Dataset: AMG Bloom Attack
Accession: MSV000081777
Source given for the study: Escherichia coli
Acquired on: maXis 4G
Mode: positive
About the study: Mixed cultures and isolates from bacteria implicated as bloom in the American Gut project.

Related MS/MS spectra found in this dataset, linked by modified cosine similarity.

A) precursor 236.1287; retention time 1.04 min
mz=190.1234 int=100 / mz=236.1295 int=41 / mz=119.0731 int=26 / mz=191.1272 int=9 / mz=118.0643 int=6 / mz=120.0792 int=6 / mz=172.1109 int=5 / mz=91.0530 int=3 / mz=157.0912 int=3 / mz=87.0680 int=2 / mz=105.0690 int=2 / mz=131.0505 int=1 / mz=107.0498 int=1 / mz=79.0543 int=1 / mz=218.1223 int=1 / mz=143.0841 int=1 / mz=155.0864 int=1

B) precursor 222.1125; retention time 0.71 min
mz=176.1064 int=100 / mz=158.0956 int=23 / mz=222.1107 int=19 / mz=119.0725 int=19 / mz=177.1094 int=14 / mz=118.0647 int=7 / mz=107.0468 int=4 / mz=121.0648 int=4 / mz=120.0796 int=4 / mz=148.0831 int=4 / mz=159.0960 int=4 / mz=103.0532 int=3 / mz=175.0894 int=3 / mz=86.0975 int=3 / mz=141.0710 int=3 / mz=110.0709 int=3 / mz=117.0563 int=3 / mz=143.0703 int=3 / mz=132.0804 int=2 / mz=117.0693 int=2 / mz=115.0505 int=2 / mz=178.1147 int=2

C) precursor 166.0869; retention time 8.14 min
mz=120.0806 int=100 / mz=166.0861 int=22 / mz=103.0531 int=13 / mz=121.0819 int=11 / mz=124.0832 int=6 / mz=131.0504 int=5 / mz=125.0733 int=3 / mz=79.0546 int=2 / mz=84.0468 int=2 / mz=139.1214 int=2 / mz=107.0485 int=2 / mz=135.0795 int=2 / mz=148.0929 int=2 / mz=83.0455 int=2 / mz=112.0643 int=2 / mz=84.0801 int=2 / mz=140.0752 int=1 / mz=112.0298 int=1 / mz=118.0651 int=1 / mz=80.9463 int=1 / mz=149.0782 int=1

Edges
A vs C: delta m/z 70.0418, +C4H6O
A vs B: delta m/z 14.0162, +CH2

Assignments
C: C9H11NO2, seen as [M+H]+. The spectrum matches Phenylalanine, NC(Cc1ccccc1)C(=O)O (MSI level 2). A positional isomer or stereoisomer could give the same spectrum. Compound class: Carboxylic acids and derivatives.
A: Ion C13H18NO3+, likely [M+H]+ of C13H17NO3; structure open. Class: Carboxylic acids and derivatives.
B: Ion C12H16NO3+, likely [M+H]+ of C12H15NO3; structure open.
